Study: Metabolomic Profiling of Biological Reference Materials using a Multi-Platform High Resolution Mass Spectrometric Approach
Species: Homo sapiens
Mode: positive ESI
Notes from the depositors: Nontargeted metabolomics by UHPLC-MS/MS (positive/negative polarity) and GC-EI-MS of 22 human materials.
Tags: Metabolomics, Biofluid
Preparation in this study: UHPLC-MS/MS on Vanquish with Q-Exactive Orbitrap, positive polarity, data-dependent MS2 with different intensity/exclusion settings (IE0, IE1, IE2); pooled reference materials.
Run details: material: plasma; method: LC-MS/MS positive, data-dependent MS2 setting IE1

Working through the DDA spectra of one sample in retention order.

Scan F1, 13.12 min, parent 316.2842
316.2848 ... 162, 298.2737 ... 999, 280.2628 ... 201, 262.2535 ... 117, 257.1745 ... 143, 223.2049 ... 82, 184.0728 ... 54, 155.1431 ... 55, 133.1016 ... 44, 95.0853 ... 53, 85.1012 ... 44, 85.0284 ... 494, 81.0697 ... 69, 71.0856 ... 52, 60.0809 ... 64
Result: Composition C18H38NO3+; not identified further.

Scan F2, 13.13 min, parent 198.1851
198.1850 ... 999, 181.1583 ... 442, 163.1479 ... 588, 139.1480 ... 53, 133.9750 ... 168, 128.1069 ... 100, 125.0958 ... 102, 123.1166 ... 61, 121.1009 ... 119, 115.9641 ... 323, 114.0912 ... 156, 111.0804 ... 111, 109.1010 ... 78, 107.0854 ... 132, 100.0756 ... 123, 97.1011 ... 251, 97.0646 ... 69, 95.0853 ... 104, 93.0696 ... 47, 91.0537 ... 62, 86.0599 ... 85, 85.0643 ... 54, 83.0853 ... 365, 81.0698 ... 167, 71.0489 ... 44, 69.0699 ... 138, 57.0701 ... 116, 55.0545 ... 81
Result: Composition C12H24NO+; not identified further.

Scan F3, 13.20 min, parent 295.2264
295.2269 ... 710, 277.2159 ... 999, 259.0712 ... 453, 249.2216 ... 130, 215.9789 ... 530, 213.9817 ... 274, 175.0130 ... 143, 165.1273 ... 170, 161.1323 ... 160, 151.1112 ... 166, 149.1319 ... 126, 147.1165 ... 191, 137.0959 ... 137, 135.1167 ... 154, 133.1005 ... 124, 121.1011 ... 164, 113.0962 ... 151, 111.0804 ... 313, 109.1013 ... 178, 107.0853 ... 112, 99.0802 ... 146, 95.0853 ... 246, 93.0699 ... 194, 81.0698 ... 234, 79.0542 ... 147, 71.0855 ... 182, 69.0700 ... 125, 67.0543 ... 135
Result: Composition C18H31O3+; not identified further.

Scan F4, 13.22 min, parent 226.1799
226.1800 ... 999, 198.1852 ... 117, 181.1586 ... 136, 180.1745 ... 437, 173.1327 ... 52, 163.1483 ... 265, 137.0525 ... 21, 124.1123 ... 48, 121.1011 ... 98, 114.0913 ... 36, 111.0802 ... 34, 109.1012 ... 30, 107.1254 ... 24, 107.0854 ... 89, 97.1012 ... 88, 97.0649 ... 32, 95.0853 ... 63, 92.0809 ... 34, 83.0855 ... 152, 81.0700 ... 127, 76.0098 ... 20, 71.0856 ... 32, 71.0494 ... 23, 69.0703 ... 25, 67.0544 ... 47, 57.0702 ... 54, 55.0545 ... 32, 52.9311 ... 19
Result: Composition C13H24NO2+; not identified further.

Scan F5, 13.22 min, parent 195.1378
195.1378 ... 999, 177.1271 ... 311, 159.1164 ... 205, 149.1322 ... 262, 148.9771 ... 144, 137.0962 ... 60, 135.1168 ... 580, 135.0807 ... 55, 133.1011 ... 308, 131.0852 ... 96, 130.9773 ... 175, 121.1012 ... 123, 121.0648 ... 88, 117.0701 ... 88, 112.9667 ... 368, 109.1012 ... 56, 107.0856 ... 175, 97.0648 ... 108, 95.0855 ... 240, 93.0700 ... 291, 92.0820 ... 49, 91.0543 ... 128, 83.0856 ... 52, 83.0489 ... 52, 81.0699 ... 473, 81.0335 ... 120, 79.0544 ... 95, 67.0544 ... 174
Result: Likely formula C12H18O2 ([M+H]+, ion C12H19O2+). Likely class: Lactones.

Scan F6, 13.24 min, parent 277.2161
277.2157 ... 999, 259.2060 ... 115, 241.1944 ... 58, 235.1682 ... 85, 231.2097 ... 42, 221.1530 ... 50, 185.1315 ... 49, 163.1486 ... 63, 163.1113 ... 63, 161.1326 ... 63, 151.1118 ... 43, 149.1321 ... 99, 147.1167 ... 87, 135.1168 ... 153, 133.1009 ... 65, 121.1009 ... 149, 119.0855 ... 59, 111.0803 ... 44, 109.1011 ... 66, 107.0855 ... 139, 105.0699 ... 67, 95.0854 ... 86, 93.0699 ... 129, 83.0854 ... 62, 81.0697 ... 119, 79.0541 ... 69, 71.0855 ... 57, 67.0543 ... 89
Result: Composition C18H29O2+; not identified further. May be an in-source fragment of F3.

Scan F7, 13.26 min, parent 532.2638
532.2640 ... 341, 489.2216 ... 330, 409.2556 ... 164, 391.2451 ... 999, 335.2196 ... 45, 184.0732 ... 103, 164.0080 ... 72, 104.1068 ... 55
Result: Composition C23H44NNaO9P+; not identified further. Likely class: Glycerophospholipids.

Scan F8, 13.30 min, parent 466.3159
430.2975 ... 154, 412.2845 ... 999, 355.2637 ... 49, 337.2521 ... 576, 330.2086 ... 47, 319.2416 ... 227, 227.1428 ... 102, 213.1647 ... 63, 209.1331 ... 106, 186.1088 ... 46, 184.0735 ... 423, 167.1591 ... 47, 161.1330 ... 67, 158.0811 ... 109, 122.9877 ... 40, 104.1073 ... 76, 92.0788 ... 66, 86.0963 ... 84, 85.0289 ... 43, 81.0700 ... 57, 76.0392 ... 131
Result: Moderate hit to glycocholic acid, CC(CCC(=O)NCC(=O)O)C1CCC2C3C(O)CC4CC(O)CCC4(C)C3CC(O)C12C; C26H43NO6 as [M+H]+. The formula is firmer than the structure. Compound class: Steroids and steroid derivatives.

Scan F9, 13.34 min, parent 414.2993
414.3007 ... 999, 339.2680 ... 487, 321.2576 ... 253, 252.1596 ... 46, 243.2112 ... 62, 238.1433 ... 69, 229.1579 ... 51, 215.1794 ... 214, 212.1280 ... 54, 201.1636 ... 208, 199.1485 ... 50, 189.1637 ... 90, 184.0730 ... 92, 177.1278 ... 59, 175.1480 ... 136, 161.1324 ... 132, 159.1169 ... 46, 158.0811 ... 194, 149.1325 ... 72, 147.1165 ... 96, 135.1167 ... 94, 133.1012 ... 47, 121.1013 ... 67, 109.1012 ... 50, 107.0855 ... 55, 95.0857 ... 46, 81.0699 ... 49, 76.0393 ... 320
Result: Composition C26H40NO3+; not identified further. Likely class: Steroids and steroid derivatives.

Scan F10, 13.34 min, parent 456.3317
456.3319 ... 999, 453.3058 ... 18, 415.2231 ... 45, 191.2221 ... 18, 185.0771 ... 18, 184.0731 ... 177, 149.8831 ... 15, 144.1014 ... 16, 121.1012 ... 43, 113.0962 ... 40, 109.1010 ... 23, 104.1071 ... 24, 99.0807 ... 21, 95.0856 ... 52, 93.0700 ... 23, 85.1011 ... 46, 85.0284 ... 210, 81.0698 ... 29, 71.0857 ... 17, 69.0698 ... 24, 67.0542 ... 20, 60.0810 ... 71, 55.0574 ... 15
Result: Fragments are those of a acylcarnitine. Mass fits CAR 18:2;O2, C25H45NO6, as [M+H]+. Only the carbons, unsaturation and extra oxygens of the chain are known.

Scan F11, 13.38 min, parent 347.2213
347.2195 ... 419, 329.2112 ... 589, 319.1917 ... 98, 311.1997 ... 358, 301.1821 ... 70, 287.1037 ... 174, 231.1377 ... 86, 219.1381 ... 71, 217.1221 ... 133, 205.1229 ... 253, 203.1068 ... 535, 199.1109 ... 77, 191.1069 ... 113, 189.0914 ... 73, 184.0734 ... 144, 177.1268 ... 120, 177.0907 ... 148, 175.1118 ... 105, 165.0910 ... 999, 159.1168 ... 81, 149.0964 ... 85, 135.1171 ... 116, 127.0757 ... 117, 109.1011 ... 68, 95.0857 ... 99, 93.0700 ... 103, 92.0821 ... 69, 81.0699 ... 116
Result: Composition C21H31O4+; not identified further.

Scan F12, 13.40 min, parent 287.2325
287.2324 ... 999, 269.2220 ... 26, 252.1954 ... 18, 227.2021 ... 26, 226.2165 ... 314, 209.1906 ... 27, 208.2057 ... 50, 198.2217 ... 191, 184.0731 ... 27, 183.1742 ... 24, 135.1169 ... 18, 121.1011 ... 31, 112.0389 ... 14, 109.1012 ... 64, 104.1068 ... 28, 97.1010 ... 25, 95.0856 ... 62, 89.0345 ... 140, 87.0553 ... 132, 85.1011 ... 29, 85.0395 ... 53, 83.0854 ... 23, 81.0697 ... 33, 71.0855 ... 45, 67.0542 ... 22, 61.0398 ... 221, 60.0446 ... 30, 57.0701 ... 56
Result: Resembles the [M+NH4]+ spectrum of prima-1 (O=C1C2CCN(CC2)C1(CO)CO, m/z 203.1390); the precursor differs by +C6H12. 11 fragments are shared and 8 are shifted. Ion C15H31N2O3+, neutral C15H27NO3. The formula is firmer than the structure.
